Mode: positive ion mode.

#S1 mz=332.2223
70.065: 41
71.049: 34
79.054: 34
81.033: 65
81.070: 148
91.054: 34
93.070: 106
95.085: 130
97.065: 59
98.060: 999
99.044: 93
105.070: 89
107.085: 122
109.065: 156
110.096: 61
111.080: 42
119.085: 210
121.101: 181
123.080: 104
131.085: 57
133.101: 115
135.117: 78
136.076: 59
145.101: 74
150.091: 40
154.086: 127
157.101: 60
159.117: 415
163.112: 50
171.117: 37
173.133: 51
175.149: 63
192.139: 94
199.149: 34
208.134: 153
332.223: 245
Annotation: Composition C20H30NO3+; not identified further. Possibly formed in the source. Confidence 1.00. tR 517 s.
Peaks: 70.065 C4H8N+; 81.033 C5H5O+; 81.070 C6H9+; 93.070 C7H9+; 95.085 C7H11+; 97.065 C6H9O+; 98.060 C5H8NO+; 99.044 C5H7O2+; 105.070 C8H9+; 107.085 C8H11+; 109.065 C7H9O+; 110.096 C7H12N+; 111.080 C7H11O+; 119.085 C9H11+; 121.101 C9H13+; 123.080 C8H11O+; 131.085 C10H11+; 133.101 C10H13+; 135.117 C10H15+; 136.076 C8H10NO+; 145.101 C11H13+; 150.091 C9H12NO+; 154.086 C8H12NO2+; 157.101 C12H13+; 159.117 C12H15+; 163.112 C11H15O+; 173.133 C13H17+; 175.149 C13H19+; 192.139 C12H18NO+; 208.134 C12H18NO2+; 332.223 precursor

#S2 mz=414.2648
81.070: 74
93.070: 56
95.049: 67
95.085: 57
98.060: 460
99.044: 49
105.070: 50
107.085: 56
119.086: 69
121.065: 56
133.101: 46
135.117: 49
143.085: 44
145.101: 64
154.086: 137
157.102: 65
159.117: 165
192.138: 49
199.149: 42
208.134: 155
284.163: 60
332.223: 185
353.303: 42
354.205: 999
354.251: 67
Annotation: Composition C25H36NO4+; not identified further. Possibly formed in the source. Confidence 0.93. tR 518 s.
Peaks: 81.070 C6H9+; 93.070 C7H9+; 95.049 C6H7O+; 95.085 C7H11+; 98.060 C5H8NO+; 99.044 C5H7O2+; 105.070 C8H9+; 107.085 C8H11+; 119.086 C9H11+; 121.065 C8H9O+; 133.101 C10H13+; 135.117 C10H15+; 143.085 C11H11+; 145.101 C11H13+; 154.086 C8H12NO2+; 157.102 C12H13+; 159.117 C12H15+; 192.138 C12H18NO+; 199.149 C15H19+; 208.134 C12H18NO2+; 332.223 C20H30NO3+; 354.205 C22H28NO3+

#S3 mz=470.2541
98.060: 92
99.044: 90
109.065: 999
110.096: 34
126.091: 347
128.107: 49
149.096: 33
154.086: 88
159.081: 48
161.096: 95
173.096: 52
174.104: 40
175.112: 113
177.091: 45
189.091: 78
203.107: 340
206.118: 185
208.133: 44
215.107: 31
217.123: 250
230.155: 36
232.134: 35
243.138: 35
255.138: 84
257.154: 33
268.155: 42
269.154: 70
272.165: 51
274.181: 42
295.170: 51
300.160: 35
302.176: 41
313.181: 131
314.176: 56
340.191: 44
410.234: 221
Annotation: Composition C27H36NO6+; not identified further. Confidence 0.98. tR 518 s.
Peaks: 98.060 C5H8NO+; 99.044 C5H7O2+; 109.065 C7H9O+; 126.091 C7H12NO+; 128.107 C7H14NO+; 154.086 C8H12NO2+; 159.081 C11H11O+; 161.096 C11H13O+; 173.096 C12H13O+; 175.112 C12H15O+; 177.091 C11H13O2+; 189.091 C12H13O2+; 203.107 C13H15O2+; 206.118 C12H16NO2+; 208.133 C12H18NO2+; 217.123 C14H17O2+; 255.138 C17H19O2+; 268.155 C14H22NO4+; 269.154 C18H21O2+; 272.165 C17H22NO2+; 274.181 C17H24NO2+; 295.170 C20H23O2+; 302.176 C18H24NO3+; 313.181 C20H25O3+; 314.176 C19H24NO3+; 340.191 C21H26NO3+; 410.234 C25H32NO4+

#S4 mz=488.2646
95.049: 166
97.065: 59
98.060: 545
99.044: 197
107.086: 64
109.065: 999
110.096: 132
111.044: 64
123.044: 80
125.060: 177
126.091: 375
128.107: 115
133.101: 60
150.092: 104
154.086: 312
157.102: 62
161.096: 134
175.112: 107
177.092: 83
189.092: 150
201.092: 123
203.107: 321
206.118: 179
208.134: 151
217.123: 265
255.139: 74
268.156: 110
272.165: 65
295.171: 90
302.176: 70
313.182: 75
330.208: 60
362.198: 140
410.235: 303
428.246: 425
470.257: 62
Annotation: Composition C27H38NO7+; not identified further. Confidence 0.99. tR 518 s.
Peaks: 95.049 C6H7O+; 97.065 C6H9O+; 98.060 C5H8NO+; 99.044 C5H7O2+; 107.086 C8H11+; 109.065 C7H9O+; 110.096 C7H12N+; 111.044 C6H7O2+; 123.044 C7H7O2+; 125.060 C7H9O2+; 126.091 C7H12NO+; 128.107 C7H14NO+; 133.101 C10H13+; 150.092 C9H12NO+; 154.086 C8H12NO2+; 157.102 C12H13+; 161.096 C11H13O+; 175.112 C12H15O+; 177.092 C11H13O2+; 189.092 C12H13O2+; 201.092 C13H13O2+; 203.107 C13H15O2+; 206.118 C12H16NO2+; 208.134 C12H18NO2+; 217.123 C14H17O2+; 255.139 C17H19O2+; 272.165 C17H22NO2+; 302.176 C18H24NO3+; 362.198 C20H28NO5+

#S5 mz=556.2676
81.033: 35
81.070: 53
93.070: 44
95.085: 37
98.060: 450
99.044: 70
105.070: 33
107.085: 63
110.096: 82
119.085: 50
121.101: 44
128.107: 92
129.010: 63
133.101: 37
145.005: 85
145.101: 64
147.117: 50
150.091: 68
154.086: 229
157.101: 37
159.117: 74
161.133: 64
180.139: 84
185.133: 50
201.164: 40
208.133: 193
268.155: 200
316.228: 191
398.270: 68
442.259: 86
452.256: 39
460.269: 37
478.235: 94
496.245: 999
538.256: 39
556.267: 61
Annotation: Likely formula C28H42ClNO8 ([M+H]+, ion C28H43ClNO8+). Confidence 0.91. tR 518 s.
Structure candidates for C28H42ClNO8 [M+H]+, most likely first: 0.18 Spliceostatin F, CC(=O)OC(C)C=CC(=O)NC1CC(C)C(CC=C(C)C=CC2CC(O)(CCl)CC(CC(=O)O)O2)OC1C; 0.82 something else
Peaks: 81.070 C6H9+; 93.070 C7H9+; 98.060 C5H8NO+; 99.044 C5H7O2+; 107.085 C8H11+; 110.096 C7H12N+; 119.085 C9H11+; 121.101 C9H13+; 128.107 C7H14NO+; 129.010 C6H6ClO+; 145.005 C6H6ClO2+; 145.101 C11H13+; 147.117 C11H15+; 150.091 C9H12NO+; 154.086 C8H12NO2+; 159.117 C12H15+; 161.133 C12H17+; 180.139 C11H18NO+; 185.133 C14H17+; 201.164 C15H21+; 208.133 C12H18NO2+; 268.155 C14H22NO4+; 316.228 C20H30NO2+; 398.270 C25H36NO3+; 442.259 C26H36NO5+; 478.235 C26H37ClNO5+; 496.245 C26H39ClNO6+; 556.267 precursor

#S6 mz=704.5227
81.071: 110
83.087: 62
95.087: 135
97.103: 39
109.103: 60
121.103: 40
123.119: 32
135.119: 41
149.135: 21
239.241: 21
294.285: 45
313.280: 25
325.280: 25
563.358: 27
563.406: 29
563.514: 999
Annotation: Composition C38H75NO8P+; not identified further. Confidence 0.91. tR 519 s.
Peaks: 563.514 C33H72O4P+

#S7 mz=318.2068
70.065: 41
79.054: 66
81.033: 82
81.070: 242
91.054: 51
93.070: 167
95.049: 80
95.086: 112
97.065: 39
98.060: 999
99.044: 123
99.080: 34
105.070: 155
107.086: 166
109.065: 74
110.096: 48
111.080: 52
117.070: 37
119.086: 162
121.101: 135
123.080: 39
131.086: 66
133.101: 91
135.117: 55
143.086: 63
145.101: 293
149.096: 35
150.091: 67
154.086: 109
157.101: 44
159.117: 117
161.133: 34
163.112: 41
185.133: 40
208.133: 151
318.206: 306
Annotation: Composition C19H28NO3+; not identified further. Possibly formed in the source. Confidence 0.99. tR 522 s.
Peaks: 70.065 C4H8N+; 79.054 C6H7+; 81.033 C5H5O+; 81.070 C6H9+; 91.054 C7H7+; 93.070 C7H9+; 95.049 C6H7O+; 95.086 C7H11+; 98.060 C5H8NO+; 99.044 C5H7O2+; 105.070 C8H9+; 107.086 C8H11+; 109.065 C7H9O+; 110.096 C7H12N+; 111.080 C7H11O+; 119.086 C9H11+; 121.101 C9H13+; 131.086 C10H11+; 133.101 C10H13+; 135.117 C10H15+; 143.086 C11H11+; 145.101 C11H13+; 150.091 C9H12NO+; 154.086 C8H12NO2+; 157.101 C12H13+; 159.117 C12H15+; 163.112 C11H15O+; 185.133 C14H17+; 208.133 C12H18NO2+; 318.206 precursor

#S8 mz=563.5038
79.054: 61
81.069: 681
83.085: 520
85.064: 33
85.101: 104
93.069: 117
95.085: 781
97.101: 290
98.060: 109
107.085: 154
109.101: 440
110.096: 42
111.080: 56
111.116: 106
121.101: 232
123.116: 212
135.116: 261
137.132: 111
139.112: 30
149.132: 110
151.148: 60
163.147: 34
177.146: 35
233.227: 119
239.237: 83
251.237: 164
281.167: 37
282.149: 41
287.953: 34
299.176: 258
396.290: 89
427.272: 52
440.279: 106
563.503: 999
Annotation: Likely formula C36H68O5 ([M+H-H2O]+, ion C36H67O4+). Likely class: Glycerolipids. Confidence 0.92. tR 522 s.
Peaks: 79.054 C6H7+; 81.069 C6H9+; 83.085 C6H11+; 85.064 C5H9O+; 85.101 C6H13+; 93.069 C7H9+; 95.085 C7H11+; 97.101 C7H13+; 107.085 C8H11+; 109.101 C8H13+; 111.080 C7H11O+; 111.116 C8H15+; 121.101 C9H13+; 123.116 C9H15+; 135.116 C10H15+; 137.132 C10H17+; 149.132 C11H17+; 151.148 C11H19+; 163.147 C12H19+; 233.227 C17H29+; 239.237 C16H31O+; 251.237 C17H31O+; 563.503 precursor

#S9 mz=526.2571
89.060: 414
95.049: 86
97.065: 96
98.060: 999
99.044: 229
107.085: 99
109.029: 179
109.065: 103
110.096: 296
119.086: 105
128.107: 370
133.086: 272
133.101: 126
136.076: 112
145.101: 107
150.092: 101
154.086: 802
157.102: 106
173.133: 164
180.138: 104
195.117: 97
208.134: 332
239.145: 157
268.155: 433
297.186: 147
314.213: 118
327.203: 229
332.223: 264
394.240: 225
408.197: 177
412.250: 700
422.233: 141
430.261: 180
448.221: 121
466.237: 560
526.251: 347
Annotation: Likely formula C27H40ClNO7 ([M+H]+, ion C27H41ClNO7+). Confidence 0.90. tR 522 s.
Structure candidates for C27H42ClNO8 [M+H-H2O]+, most likely first: 0.10 CC(=O)OC(C)C=CC(=O)NC1CC(C)C(CC=C(C)C=CC2OC(C)(O)CC(O)(CCl)C2O)OC1C; 0.90 something else
Peaks: 95.049 C6H7O+; 97.065 C6H9O+; 98.060 C5H8NO+; 99.044 C5H7O2+; 107.085 C8H11+; 109.029 C6H5O2+; 109.065 C7H9O+; 110.096 C7H12N+; 119.086 C9H11+; 128.107 C7H14NO+; 133.101 C10H13+; 136.076 C8H10NO+; 145.101 C11H13+; 150.092 C9H12NO+; 154.086 C8H12NO2+; 157.102 C12H13+; 173.133 C13H17+; 180.138 C11H18NO+; 195.117 C15H15+; 208.134 C12H18NO2+; 239.145 C14H22ClN+•; 268.155 C14H22NO4+; 297.186 C17H28ClNO+•; 327.203 C17H29NO5+•; 332.223 C20H30NO3+; 422.233 C26H32NO4+; 448.221 C22H37ClO7+•; 466.237 C25H37ClNO5+; 526.251 precursor

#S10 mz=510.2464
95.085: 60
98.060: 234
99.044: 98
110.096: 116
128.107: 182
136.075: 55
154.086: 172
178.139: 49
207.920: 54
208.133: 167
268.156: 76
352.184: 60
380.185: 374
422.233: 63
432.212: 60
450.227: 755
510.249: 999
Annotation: Composition C27H37NNaO7+; not identified further. Another ion of the same compound would help confirm this. Confidence 0.98. tR 523 s.
Peaks: 95.085 C7H11+; 98.060 C5H8NO+; 99.044 C5H7O2+; 110.096 C7H12N+; 128.107 C7H14NO+; 154.086 C8H12NO2+; 208.133 C12H18NO2+; 380.185 C23H26NO4+; 422.233 C26H32NO4+; 450.227 C27H32NO5+; 510.249 precursor

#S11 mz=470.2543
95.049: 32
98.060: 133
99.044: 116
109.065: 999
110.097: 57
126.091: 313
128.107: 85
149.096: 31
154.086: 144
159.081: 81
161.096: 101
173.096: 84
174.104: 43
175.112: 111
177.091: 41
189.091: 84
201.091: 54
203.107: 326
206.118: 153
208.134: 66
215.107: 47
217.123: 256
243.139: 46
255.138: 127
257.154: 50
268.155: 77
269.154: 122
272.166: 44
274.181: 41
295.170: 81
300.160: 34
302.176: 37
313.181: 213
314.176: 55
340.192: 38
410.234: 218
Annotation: Composition C27H36NO6+; not identified further. Confidence 0.98. tR 523 s.
Peaks: 98.060 C5H8NO+; 99.044 C5H7O2+; 109.065 C7H9O+; 110.097 C7H12N+; 126.091 C7H12NO+; 128.107 C7H14NO+; 154.086 C8H12NO2+; 159.081 C11H11O+; 161.096 C11H13O+; 173.096 C12H13O+; 175.112 C12H15O+; 177.091 C11H13O2+; 189.091 C12H13O2+; 201.091 C13H13O2+; 203.107 C13H15O2+; 206.118 C12H16NO2+; 208.134 C12H18NO2+; 215.107 C14H15O2+; 217.123 C14H17O2+; 243.139 C16H19O2+; 255.138 C17H19O2+; 257.154 C17H21O2+; 268.155 C14H22NO4+; 269.154 C18H21O2+; 272.166 C17H22NO2+; 274.181 C17H24NO2+; 295.170 C20H23O2+; 313.181 C20H25O3+; 314.176 C19H24NO3+; 410.234 C25H32NO4+

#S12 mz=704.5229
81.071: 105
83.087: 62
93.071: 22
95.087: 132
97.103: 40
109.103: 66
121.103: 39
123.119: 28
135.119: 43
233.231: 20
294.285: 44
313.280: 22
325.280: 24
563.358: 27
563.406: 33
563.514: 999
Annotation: Composition C38H75NO8P+; not identified further. Confidence 0.91. tR 524 s.
Peaks: 563.514 C33H72O4P+

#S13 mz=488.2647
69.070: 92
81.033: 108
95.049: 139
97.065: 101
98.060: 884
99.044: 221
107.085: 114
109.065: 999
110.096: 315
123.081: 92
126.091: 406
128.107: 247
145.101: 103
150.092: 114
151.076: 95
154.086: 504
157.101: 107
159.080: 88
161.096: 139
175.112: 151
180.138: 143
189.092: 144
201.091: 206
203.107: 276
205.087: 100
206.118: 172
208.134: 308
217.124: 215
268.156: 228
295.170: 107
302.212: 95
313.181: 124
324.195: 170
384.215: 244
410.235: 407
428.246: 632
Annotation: Composition C27H38NO7+; not identified further. Confidence 1.00. tR 525 s.
Structure candidates, most likely first: 0.06 CC(=O)OC(C)C=CC(=O)NC1CC(C)C(CC=C(C)C=CC2OC(C)(O)C(O)C3(CO3)C2O)OC1C as [M+H-2H2O]+; 0.05 CC(=O)OC(C)C=CC(=O)NC1CC(C)C(CC=C(C)C=CC2OC(C)(O)CC3(CO3)C2=O)OC1C as [M+H-H2O]+ (in silico); 0.89 something else
Peaks: 69.070 C5H9+; 81.033 C5H5O+; 95.049 C6H7O+; 97.065 C6H9O+; 98.060 C5H8NO+; 99.044 C5H7O2+; 107.085 C8H11+; 109.065 C7H9O+; 110.096 C7H12N+; 123.081 C8H11O+; 126.091 C7H12NO+; 128.107 C7H14NO+; 145.101 C11H13+; 150.092 C9H12NO+; 151.076 C9H11O2+; 154.086 C8H12NO2+; 157.101 C12H13+; 159.080 C11H11O+; 161.096 C11H13O+; 175.112 C12H15O+; 180.138 C11H18NO+; 189.092 C12H13O2+; 201.091 C13H13O2+; 203.107 C13H15O2+; 205.087 C12H13O3+; 206.118 C12H16NO2+; 208.134 C12H18NO2+; 295.170 C20H23O2+; 302.212 C19H28NO2+; 324.195 C21H26NO2+; 384.215 C23H30NO4+

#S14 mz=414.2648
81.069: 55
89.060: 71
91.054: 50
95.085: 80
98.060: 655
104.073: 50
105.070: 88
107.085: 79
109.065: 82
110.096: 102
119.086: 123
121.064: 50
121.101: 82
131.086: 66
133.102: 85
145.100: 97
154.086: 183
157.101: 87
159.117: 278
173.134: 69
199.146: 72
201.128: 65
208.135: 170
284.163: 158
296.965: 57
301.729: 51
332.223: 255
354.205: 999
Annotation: Composition C25H36NO4+; not identified further. Possibly formed in the source. Confidence 0.93. tR 527 s.
Peaks: 81.069 C6H9+; 91.054 C7H7+; 95.085 C7H11+; 98.060 C5H8NO+; 105.070 C8H9+; 107.085 C8H11+; 109.065 C7H9O+; 110.096 C7H12N+; 119.086 C9H11+; 121.064 C8H9O+; 121.101 C9H13+; 131.086 C10H11+; 133.102 C10H13+; 145.100 C11H13+; 154.086 C8H12NO2+; 157.101 C12H13+; 159.117 C12H15+; 201.128 C14H17O+; 332.223 C20H30NO3+; 354.205 C22H28NO3+

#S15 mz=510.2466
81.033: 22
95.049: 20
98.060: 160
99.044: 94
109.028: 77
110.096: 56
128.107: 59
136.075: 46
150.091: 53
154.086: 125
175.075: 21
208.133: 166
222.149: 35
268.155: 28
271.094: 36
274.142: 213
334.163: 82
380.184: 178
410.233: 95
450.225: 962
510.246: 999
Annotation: Composition C27H37NNaO7+; not identified further. Another ion of the same compound would help confirm this. Confidence 0.97. tR 528 s.
Peaks: 98.060 C5H8NO+; 99.044 C5H7O2+; 109.028 C6H5O2+; 110.096 C7H12N+; 128.107 C7H14NO+; 136.075 C8H10NO+; 150.091 C9H12NO+; 154.086 C8H12NO2+; 208.133 C12H18NO2+; 274.142 C14H21NNaO3+; 334.163 C16H25NNaO5+; 410.233 C25H32NO4+; 450.225 C25H33NNaO5+; 510.246 precursor

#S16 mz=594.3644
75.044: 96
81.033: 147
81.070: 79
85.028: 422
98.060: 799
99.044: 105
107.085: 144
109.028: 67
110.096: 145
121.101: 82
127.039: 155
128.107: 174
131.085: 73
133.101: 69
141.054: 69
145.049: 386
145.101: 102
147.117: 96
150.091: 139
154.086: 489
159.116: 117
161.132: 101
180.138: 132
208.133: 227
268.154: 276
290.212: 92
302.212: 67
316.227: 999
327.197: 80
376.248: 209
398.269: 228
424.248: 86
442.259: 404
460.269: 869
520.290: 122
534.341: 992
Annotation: Composition C32H52NO9+; not identified further. Confidence 0.97. tR 528 s.
Peaks: 75.044 C3H7O2+; 81.033 C5H5O+; 81.070 C6H9+; 85.028 C4H5O2+; 98.060 C5H8NO+; 99.044 C5H7O2+; 107.085 C8H11+; 109.028 C6H5O2+; 110.096 C7H12N+; 121.101 C9H13+; 127.039 C6H7O3+; 128.107 C7H14NO+; 131.085 C10H11+; 133.101 C10H13+; 141.054 C7H9O3+; 145.049 C6H9O4+; 145.101 C11H13+; 147.117 C11H15+; 150.091 C9H12NO+; 154.086 C8H12NO2+; 159.116 C12H15+; 161.132 C12H17+; 180.138 C11H18NO+; 208.133 C12H18NO2+; 268.154 C14H22NO4+; 290.212 C18H28NO2+; 302.212 C19H28NO2+; 316.227 C20H30NO2+; 376.248 C22H34NO4+; 398.269 C25H36NO3+; 460.269 C26H38NO6+; 520.290 C28H42NO8+; 534.341 C30H48NO7+

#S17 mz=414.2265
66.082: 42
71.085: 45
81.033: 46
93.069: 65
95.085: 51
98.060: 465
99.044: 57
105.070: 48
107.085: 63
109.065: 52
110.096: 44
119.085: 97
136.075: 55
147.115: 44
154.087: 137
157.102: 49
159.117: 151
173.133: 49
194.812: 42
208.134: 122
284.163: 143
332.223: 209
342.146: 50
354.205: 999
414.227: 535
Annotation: Likely formula C22H33NO5 ([M+Na]+, ion C22H33NNaO5+). Confidence 0.98. tR 529 s.
Peaks: 71.085 C5H11+; 81.033 C5H5O+; 93.069 C7H9+; 95.085 C7H11+; 98.060 C5H8NO+; 99.044 C5H7O2+; 105.070 C8H9+; 107.085 C8H11+; 109.065 C7H9O+; 110.096 C7H12N+; 119.085 C9H11+; 136.075 C8H10NO+; 154.087 C8H12NO2+; 157.102 C12H13+; 159.117 C12H15+; 173.133 C13H17+; 284.163 C18H22NO2+; 332.223 C20H30NO3+; 354.205 C20H29NNaO3+; 414.227 precursor

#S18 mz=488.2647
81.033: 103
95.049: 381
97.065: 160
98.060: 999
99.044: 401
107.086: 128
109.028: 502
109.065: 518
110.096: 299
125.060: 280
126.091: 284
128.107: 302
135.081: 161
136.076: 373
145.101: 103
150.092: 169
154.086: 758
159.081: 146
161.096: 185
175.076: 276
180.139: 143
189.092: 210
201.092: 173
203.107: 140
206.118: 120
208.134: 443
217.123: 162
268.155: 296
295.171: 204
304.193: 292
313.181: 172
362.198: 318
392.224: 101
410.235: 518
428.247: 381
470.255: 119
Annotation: Composition C27H38NO7+; not identified further. Confidence 1.00. tR 530 s.
Structure candidates, most likely first: 0.06 CC(=O)OC(C)C=CC(=O)NC1CC(C)C(CC=C(C)C=CC2OC(C)(O)C(O)C3(CO3)C2O)OC1C as [M+H-2H2O]+; 0.05 CC(=O)OC(C)C=CC(=O)NC1CC(C)C(CC=C(C)C=CC2OC(C)(O)CC3(CO3)C2=O)OC1C as [M+H-H2O]+ (in silico); 0.89 something else
Peaks: 81.033 C5H5O+; 95.049 C6H7O+; 97.065 C6H9O+; 98.060 C5H8NO+; 99.044 C5H7O2+; 107.086 C8H11+; 109.028 C6H5O2+; 109.065 C7H9O+; 110.096 C7H12N+; 125.060 C7H9O2+; 126.091 C7H12NO+; 128.107 C7H14NO+; 135.081 C9H11O+; 136.076 C8H10NO+; 145.101 C11H13+; 150.092 C9H12NO+; 154.086 C8H12NO2+; 159.081 C11H11O+; 161.096 C11H13O+; 175.076 C11H11O2+; 180.139 C11H18NO+; 189.092 C12H13O2+; 201.092 C13H13O2+; 203.107 C13H15O2+; 206.118 C12H16NO2+; 208.134 C12H18NO2+; 268.155 C14H22NO4+; 295.171 C20H23O2+; 313.181 C20H25O3+; 362.198 C20H28NO5+; 392.224 C25H30NO3+; 470.255 C27H36NO6+

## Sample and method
Source: Burkholderia
Mass spectrometer: Orbitrap ID-X
Run details: extract: butanol; medium: M9; method: Orbitrap ID-X LC-MS/MS
Study: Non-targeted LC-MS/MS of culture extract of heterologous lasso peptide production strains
